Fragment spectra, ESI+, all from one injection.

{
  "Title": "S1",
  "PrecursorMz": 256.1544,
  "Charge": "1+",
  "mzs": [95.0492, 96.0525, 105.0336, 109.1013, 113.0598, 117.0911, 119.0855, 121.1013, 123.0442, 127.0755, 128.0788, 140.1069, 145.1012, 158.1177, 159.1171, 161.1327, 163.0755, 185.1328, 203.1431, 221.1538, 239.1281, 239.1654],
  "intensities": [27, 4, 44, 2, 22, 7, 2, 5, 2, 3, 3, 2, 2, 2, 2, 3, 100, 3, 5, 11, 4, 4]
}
Ion C13H22NO4+, likely [M+NH4]+ of C13H18O4; structure open. tR 7.7 min.
Annotated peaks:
- 95.0492 = C6H7O+
- 105.0336 = C7H5O+
- 113.0598 = C6H9O2+
- 117.0911 = C6H13O2+
- 121.1013 = C9H13+
- 163.0755 = C10H11O2+ (C3H11NO2 lost)
- 239.1281 = C13H19O4+ (NH3 lost)
Structure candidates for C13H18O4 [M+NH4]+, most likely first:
- 1-(2-hydroxypropoxy)propan-2-yl benzoate, CC(O)COCC(C)OC(=O)c1ccccc1: 0.08
- 2-(2-hydroxypropoxy)propyl benzoate, CC(O)COC(C)COC(=O)c1ccccc1: 0.05
- 3-(3-hydroxypropoxy)propyl benzoate, O=C(OCCCOCCCO)c1ccccc1: 0.04
- other: 0.83

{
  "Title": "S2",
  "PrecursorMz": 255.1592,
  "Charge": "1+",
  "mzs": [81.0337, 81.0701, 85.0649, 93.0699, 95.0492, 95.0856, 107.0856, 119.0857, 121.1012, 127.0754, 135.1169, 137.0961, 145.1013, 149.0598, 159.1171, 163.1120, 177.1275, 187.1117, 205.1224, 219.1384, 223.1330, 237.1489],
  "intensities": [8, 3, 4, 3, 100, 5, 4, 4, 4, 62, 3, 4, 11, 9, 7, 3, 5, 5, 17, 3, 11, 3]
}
The ion is C14H23O4+. tR 7.7 min.
Annotated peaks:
- 81.0337 = C5H5O+
- 95.0492 = C6H7O+
- 95.0856 = C7H11+
- 107.0856 = C8H11+
- 127.0754 = C7H11O2+
- 145.1013 = C11H13+
- 159.1171 = C12H15+ (C2H8O4 lost)
- 177.1275 = C12H17O+ (C2H6O3 lost)
- 187.1117 = C13H15O+ (CH8O3 lost)
- 205.1224 = C13H17O2+ (CH6O2 lost)
- 223.1330 = C13H19O3+ (CH4O lost)

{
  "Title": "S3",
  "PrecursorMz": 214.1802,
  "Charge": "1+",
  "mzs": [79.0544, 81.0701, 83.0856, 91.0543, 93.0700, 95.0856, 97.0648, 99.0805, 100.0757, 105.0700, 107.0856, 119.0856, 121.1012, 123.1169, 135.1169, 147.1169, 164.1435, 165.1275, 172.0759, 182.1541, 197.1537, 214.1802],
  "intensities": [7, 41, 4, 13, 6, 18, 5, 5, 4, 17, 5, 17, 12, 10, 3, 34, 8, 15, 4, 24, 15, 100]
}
The ion is C12H24NO2+. tR 7.7 min.
Annotated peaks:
- 79.0544 = C6H7+
- 81.0701 = C6H9+
- 83.0856 = C6H11+
- 91.0543 = C7H7+
- 93.0700 = C7H9+
- 95.0856 = C7H11+
- 97.0648 = C6H9O+
- 99.0805 = C6H11O+
- 100.0757 = C5H10NO+
- 105.0700 = C8H9+
- 107.0856 = C8H11+
- 119.0856 = C9H11+ (C3H13NO2 lost)
- 121.1012 = C9H13+ (C3H11NO2 lost)
- 123.1169 = C9H15+ (C3H9NO2 lost)
- 135.1169 = C10H15+ (C2H9NO2 lost)
- 147.1169 = C11H15+ (CH9NO2 lost)
- 164.1435 = C11H18N+ (CH6O2 lost)
- 165.1275 = C11H17O+ (CH7NO lost)
- 182.1541 = C11H20NO+ (CH4O lost)
- 197.1537 = C12H21O2+ (NH3 lost)
- 214.1802 = precursor

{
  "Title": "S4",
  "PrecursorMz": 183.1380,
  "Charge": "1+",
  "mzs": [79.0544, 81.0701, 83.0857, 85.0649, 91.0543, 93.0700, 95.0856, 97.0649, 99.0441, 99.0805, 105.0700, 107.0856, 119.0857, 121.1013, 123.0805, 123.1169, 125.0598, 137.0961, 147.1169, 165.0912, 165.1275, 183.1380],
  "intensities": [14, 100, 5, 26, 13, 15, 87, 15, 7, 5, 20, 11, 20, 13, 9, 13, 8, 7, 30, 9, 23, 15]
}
The ion is C11H19O2+. tR 7.8 min.
Annotated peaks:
- 79.0544 = C6H7+
- 81.0701 = C6H9+
- 83.0857 = C6H11+
- 85.0649 = C5H9O+ (C6H10O lost)
- 91.0543 = C7H7+ (C4H12O2 lost)
- 93.0700 = C7H9+ (C4H10O2 lost)
- 95.0856 = C7H11+ (C4H8O2 lost)
- 97.0649 = C6H9O+ (C5H10O lost)
- 99.0441 = C5H7O2+ (C6H12 lost)
- 99.0805 = C6H11O+ (C5H8O lost)
- 105.0700 = C8H9+ (C3H10O2 lost)
- 107.0856 = C8H11+ (C3H8O2 lost)
- 119.0857 = C9H11+ (C2H8O2 lost)
- 121.1013 = C9H13+ (C2H6O2 lost)
- 123.0805 = C8H11O+ (C3H8O lost)
- 123.1169 = C9H15+ (C2H4O2 lost)
- 125.0598 = C7H9O2+ (C4H10 lost)
- 137.0961 = C9H13O+ (C2H6O lost)
- 147.1169 = C11H15+ (2 H2O lost)
- 165.1275 = C11H17O+ (H2O lost)
- 183.1380 = precursor

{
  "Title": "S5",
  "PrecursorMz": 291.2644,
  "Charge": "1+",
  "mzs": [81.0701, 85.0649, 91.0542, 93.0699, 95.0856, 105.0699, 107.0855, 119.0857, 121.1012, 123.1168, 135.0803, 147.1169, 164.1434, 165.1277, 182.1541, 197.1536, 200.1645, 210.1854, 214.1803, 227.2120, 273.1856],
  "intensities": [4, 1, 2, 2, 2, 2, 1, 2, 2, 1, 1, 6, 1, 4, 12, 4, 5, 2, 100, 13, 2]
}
No confident match or formula. tR 7.8 min.

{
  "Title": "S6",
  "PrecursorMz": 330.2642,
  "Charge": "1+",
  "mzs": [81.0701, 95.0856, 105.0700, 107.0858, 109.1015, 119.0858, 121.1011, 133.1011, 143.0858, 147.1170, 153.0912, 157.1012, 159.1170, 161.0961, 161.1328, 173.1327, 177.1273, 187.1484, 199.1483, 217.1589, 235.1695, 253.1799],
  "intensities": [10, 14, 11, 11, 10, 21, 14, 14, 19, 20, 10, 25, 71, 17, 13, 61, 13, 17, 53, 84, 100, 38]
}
Ion C18H36NO4+, likely [M+NH4]+ of C18H32O4; structure open. tR 7.8 min.
Annotated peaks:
- 81.0701 = C6H9+
- 95.0856 = C7H11+
- 105.0700 = C8H9+
- 107.0858 = C8H11+
- 109.1015 = C8H13+
- 119.0858 = C9H11+
- 121.1011 = C9H13+
- 133.1011 = C10H13+
- 143.0858 = C11H11+
- 147.1170 = C11H15+
- 153.0912 = C9H13O2+
- 157.1012 = C12H13+
- 159.1170 = C12H15+
- 161.0961 = C11H13O+
- 161.1328 = C12H17+
- 173.1327 = C13H17+
- 177.1273 = C12H17O+
- 199.1483 = C15H19+
- 217.1589 = C15H21O+
- 235.1695 = C15H23O2+ (C3H13NO2 lost)
- 253.1799 = C15H25O3+ (C3H11NO lost)

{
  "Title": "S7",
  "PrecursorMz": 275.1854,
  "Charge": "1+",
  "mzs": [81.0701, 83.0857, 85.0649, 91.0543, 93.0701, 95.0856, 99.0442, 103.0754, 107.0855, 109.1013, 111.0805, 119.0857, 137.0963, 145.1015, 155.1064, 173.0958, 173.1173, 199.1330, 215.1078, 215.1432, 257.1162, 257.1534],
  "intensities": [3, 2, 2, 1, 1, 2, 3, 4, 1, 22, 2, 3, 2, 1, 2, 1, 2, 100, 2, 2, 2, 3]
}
Ion C14H27O5+, likely [M+H]+ of C14H26O5; structure open. Likely class: Fatty Acyls. tR 7.8 min.
Annotated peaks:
- 109.1013 = C8H13+
- 199.1330 = C11H19O3+ (C3H8O2 lost)

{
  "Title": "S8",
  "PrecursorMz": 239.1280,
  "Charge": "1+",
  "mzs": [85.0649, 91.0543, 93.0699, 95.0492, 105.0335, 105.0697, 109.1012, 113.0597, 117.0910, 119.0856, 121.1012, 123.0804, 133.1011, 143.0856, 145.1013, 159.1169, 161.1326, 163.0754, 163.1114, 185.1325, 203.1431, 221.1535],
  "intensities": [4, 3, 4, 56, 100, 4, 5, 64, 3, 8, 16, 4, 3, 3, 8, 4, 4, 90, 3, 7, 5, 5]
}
Ion C13H19O4+, likely [M+H]+ of C13H18O4; structure open. tR 7.8 min.
Annotated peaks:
- 95.0492 = C6H7O+
- 105.0335 = C7H5O+
- 109.1012 = C8H13+
- 113.0597 = C6H9O2+
- 119.0856 = C9H11+
- 121.1012 = C9H13+
- 123.0804 = C8H11O+
- 145.1013 = C11H13+ (C2H6O4 lost)
- 159.1169 = C12H15+ (CH4O4 lost)
- 163.0754 = C10H11O2+ (C3H8O2 lost)

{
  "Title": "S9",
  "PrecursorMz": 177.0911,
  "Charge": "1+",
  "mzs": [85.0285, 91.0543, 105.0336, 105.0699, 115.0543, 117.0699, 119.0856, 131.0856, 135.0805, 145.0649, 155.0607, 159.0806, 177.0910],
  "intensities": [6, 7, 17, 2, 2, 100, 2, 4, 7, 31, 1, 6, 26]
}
The ion is C11H13O2+. tR 7.8 min.
Annotated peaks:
- 85.0285 = C4H5O2+ (C7H8 lost)
- 91.0543 = C7H7+ (C4H6O2 lost)
- 105.0336 = C7H5O+ (C4H8O lost)
- 117.0699 = C9H9+ (C2H4O2 lost)
- 131.0856 = C10H11+ (CH2O2 lost)
- 135.0805 = C9H11O+ (C2H2O lost)
- 145.0649 = C10H9O+ (CH4O lost)
- 159.0806 = C11H11O+ (H2O lost)
- 177.0910 = precursor

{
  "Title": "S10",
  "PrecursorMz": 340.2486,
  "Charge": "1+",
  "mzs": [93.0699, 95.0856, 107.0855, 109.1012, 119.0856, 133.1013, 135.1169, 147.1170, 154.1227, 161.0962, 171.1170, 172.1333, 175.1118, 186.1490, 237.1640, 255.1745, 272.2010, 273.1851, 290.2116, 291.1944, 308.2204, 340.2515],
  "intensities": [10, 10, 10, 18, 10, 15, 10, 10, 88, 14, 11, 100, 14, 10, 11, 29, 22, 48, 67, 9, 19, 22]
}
Ion C19H34NO4+, likely [M+H]+ of C19H33NO4; structure open. tR 7.8 min.
Annotated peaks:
- 93.0699 = C7H9+
- 95.0856 = C7H11+
- 107.0855 = C8H11+
- 109.1012 = C8H13+
- 119.0856 = C9H11+
- 133.1013 = C10H13+
- 135.1169 = C10H15+
- 147.1170 = C11H15+
- 154.1227 = C9H16NO+
- 161.0962 = C11H13O+
- 171.1170 = C13H15+
- 172.1333 = C9H18NO2+
- 175.1118 = C12H15O+
- 186.1490 = C10H20NO2+
- 237.1640 = C18H21+
- 255.1745 = C18H23O+ (CH11NO3 lost)
- 272.2010 = C18H26NO+ (CH8O3 lost)
- 273.1851 = C18H25O2+ (CH9NO2 lost)
- 290.2116 = C18H28NO2+ (CH6O2 lost)
- 340.2515 = precursor

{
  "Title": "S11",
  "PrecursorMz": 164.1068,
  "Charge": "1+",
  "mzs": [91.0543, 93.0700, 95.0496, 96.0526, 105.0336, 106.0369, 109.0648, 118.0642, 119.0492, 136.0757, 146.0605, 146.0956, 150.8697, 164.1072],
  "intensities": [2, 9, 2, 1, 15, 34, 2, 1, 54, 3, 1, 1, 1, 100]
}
The ion is C10H14NO+. tR 7.9 min.
Annotated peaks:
- 93.0700 = C7H9+ (C3H5NO lost)
- 105.0336 = C7H5O+ (C3H9N lost)
- 109.0648 = C7H9O+ (C3H5N lost)
- 119.0492 = C8H7O+ (C2H7N lost)
- 136.0757 = C8H10NO+ (C2H4 lost)
- 164.1072 = precursor

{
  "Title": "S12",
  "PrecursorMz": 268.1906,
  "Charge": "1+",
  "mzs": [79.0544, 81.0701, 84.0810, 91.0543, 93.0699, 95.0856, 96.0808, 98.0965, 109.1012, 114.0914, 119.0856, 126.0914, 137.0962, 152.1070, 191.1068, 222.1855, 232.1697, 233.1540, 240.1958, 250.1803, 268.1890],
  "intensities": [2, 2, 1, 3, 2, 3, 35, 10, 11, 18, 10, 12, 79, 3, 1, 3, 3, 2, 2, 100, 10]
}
The ion is C15H26NO3+. tR 7.9 min.
Annotated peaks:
- 96.0808 = C6H10N+
- 98.0965 = C6H12N+
- 109.1012 = C8H13+
- 114.0914 = C6H12NO+
- 119.0856 = C9H11+
- 126.0914 = C7H12NO+
- 137.0962 = C9H13O+
- 250.1803 = C15H24NO2+ (H2O lost)
- 268.1890 = precursor
Structure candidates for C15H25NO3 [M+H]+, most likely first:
- 2-[1-[(2-oxoazepan-1-yl)methyl]cyclohexyl]acetic acid, O=C(O)CC1(CN2CCCCCC2=O)CCCCC1: 0.25
- other: 0.75

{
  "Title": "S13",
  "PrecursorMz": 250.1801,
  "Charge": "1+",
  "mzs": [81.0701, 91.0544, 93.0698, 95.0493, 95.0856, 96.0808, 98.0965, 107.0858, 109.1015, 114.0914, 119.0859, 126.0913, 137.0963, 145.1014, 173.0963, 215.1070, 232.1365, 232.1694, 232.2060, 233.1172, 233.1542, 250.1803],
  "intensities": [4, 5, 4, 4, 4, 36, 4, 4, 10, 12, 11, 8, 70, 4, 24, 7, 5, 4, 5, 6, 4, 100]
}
The ion is C15H24NO2+. tR 8.0 min.
Annotated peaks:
- 81.0701 = C6H9+
- 91.0544 = C7H7+
- 93.0698 = C7H9+
- 95.0493 = C6H7O+
- 95.0856 = C7H11+
- 96.0808 = C6H10N+
- 98.0965 = C6H12N+
- 107.0858 = C8H11+
- 109.1015 = C8H13+
- 114.0914 = C6H12NO+
- 119.0859 = C9H11+
- 126.0913 = C7H12NO+
- 137.0963 = C9H13O+
- 145.1014 = C11H13+
- 173.0963 = C12H13O+ (C3H11NO lost)
- 232.1694 = C15H22NO+ (H2O lost)
- 233.1542 = C15H21O2+ (NH3 lost)
- 250.1803 = precursor

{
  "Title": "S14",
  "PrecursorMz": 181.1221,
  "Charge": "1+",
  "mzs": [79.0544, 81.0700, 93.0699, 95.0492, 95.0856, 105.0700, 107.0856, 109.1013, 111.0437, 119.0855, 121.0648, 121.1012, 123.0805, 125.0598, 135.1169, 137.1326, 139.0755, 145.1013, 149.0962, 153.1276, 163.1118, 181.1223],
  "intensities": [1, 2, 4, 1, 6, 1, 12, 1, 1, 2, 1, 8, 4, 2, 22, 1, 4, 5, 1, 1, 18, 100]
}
[M+H]+, C11H16O2, CC1(C)CCCC2(C)OC(=O)C=C12, Dihydroactinidiolide [level 2]. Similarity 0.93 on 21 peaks. tR 8.0 min.
Annotated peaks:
- 79.0544 = C6H7+
- 81.0700 = C6H9+
- 93.0699 = C7H9+ (C4H8O2 lost)
- 95.0856 = C7H11+ (C4H6O2 lost)
- 105.0700 = C8H9+ (C3H8O2 lost)
- 107.0856 = C8H11+ (C3H6O2 lost)
- 109.1013 = C8H13+ (C3H4O2 lost)
- 111.0437 = C6H7O2+ (C5H10 lost)
- 119.0855 = C9H11+ (C2H6O2 lost)
- 121.0648 = C8H9O+ (C3H8O lost)
- 121.1012 = C9H13+ (C2H4O2 lost)
- 123.0805 = C8H11O+ (C3H6O lost)
- 125.0598 = C7H9O2+ (C4H8 lost)
- 135.1169 = C10H15+ (CH2O2 lost)
- 137.1326 = C10H17+ (CO2 lost)
- 139.0755 = C8H11O2+ (C3H6 lost)
- 145.1013 = C11H13+ (2 H2O lost)
- 153.1276 = C10H17O+ (CO lost)
- 163.1118 = C11H15O+ (H2O lost)
- 181.1223 = precursor

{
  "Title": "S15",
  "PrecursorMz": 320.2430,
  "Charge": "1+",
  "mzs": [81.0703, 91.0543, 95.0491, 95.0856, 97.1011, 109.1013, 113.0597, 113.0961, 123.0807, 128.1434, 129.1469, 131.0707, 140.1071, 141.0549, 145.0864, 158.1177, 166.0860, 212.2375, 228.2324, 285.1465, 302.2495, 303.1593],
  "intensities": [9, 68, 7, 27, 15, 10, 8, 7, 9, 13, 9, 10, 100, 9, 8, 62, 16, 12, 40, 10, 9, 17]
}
The ion is C16H34NO5+. Another ion of the same compound would help confirm this. tR 8.0 min.
Annotated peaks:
- 81.0703 = C6H9+
- 91.0543 = C7H7+
- 95.0491 = C6H7O+
- 95.0856 = C7H11+
- 97.1011 = C7H13+
- 109.1013 = C8H13+
- 113.0597 = C6H9O2+
- 113.0961 = C7H13O+
- 123.0807 = C8H11O+
- 128.1434 = C8H18N+
- 131.0707 = C6H11O3+
- 140.1071 = C8H14NO+
- 141.0549 = C7H9O3+
- 145.0864 = C7H13O3+
- 158.1177 = C8H16NO2+
- 166.0860 = C9H12NO2+
- 212.2375 = C14H30N+
- 228.2324 = C14H30NO+ (C2H4O4 lost)

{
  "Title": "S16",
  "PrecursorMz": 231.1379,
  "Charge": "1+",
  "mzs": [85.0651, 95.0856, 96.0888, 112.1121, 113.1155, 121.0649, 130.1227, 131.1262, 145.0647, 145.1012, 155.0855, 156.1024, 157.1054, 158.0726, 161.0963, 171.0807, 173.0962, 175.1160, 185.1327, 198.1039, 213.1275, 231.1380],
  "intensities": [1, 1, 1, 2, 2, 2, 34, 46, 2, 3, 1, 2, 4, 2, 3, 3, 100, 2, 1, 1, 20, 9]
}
The ion is C15H19O2+. tR 8.0 min.
Annotated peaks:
- 173.0962 = C12H13O+ (C3H6O lost)
- 213.1275 = C15H17O+ (H2O lost)
- 231.1380 = precursor

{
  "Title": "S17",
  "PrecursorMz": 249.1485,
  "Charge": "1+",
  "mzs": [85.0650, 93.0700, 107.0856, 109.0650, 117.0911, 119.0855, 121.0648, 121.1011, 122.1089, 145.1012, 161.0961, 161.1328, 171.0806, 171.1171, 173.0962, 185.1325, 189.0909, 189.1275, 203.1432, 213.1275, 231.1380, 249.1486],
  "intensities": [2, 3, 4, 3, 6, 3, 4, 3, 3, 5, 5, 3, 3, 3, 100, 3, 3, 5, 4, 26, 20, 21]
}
The ion is C15H21O3+. tR 8.0 min.
Annotated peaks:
- 117.0911 = C6H13O2+
- 145.1012 = C11H13+
- 161.0961 = C11H13O+ (C4H8O2 lost)
- 173.0962 = C12H13O+ (C3H8O2 lost)
- 189.1275 = C13H17O+ (C2H4O2 lost)
- 203.1432 = C14H19O+ (CH2O2 lost)
- 213.1275 = C15H17O+ (2 H2O lost)
- 231.1380 = C15H19O2+ (H2O lost)
- 249.1486 = precursor

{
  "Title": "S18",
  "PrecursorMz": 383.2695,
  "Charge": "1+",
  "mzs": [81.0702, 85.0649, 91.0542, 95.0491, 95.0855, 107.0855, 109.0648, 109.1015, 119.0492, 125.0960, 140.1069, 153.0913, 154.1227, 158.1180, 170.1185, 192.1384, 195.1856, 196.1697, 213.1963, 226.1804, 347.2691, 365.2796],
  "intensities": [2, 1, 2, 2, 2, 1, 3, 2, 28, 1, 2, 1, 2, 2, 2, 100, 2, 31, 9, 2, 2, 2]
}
The ion is C24H35N2O2+. tR 8.0 min.
Annotated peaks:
- 119.0492 = C8H7O+
- 192.1384 = C12H18NO+
- 196.1697 = C12H22NO+
- 213.1963 = C12H25N2O+

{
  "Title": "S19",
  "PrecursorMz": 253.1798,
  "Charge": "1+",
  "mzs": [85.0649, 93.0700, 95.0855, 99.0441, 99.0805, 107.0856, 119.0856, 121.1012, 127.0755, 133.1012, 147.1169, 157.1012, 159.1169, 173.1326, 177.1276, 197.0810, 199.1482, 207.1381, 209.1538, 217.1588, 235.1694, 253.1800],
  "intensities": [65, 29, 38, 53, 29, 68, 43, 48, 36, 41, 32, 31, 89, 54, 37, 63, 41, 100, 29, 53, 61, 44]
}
Ion C15H25O3+, likely [M+H]+ of C15H24O3; structure open. tR 8.0 min.
Annotated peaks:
- 85.0649 = C5H9O+
- 93.0700 = C7H9+
- 95.0855 = C7H11+
- 99.0441 = C5H7O2+
- 99.0805 = C6H11O+
- 107.0856 = C8H11+
- 119.0856 = C9H11+
- 121.1012 = C9H13+
- 127.0755 = C7H11O2+
- 133.1012 = C10H13+
- 147.1169 = C11H15+
- 157.1012 = C12H13+ (C3H12O3 lost)
- 159.1169 = C12H15+ (C3H10O3 lost)
- 173.1326 = C13H17+ (C2H8O3 lost)
- 177.1276 = C12H17O+ (C3H8O2 lost)
- 199.1482 = C15H19+ (3 H2O lost)
- 207.1381 = C13H19O2+ (C2H6O lost)
- 209.1538 = C13H21O2+ (C2H4O lost)
- 217.1588 = C15H21O+ (2 H2O lost)
- 235.1694 = C15H23O2+ (H2O lost)
- 253.1800 = precursor

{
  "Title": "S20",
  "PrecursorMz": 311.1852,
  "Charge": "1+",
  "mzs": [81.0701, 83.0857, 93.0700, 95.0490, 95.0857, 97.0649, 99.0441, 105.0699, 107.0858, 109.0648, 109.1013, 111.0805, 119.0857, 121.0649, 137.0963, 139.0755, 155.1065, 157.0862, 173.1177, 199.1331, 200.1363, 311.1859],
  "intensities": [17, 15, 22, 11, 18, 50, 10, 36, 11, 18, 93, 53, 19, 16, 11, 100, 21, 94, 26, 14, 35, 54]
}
The ion is C17H27O5+. tR 8.0 min.
Annotated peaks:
- 81.0701 = C6H9+
- 83.0857 = C6H11+
- 93.0700 = C7H9+
- 95.0490 = C6H7O+
- 95.0857 = C7H11+
- 97.0649 = C6H9O+
- 99.0441 = C5H7O2+
- 105.0699 = C8H9+
- 107.0858 = C8H11+
- 109.0648 = C7H9O+
- 109.1013 = C8H13+
- 111.0805 = C7H11O+
- 119.0857 = C9H11+
- 121.0649 = C8H9O+
- 137.0963 = C9H13O+
- 139.0755 = C8H11O2+
- 155.1065 = C9H15O2+
- 157.0862 = C8H13O3+
- 173.1177 = C9H17O3+
- 199.1331 = C11H19O3+
- 311.1859 = precursor

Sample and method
Source given for the study: environmental samples
Mass spectrometer: Q Exactive
Study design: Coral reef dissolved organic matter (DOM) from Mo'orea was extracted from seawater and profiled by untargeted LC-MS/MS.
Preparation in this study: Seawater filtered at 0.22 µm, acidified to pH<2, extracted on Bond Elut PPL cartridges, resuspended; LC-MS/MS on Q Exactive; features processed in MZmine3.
Material: seawater DOM (PPL extract)
Setting: coral reef, Mo'orea
Method: Q Exactive LC-MS/MS, PPL extract
Title: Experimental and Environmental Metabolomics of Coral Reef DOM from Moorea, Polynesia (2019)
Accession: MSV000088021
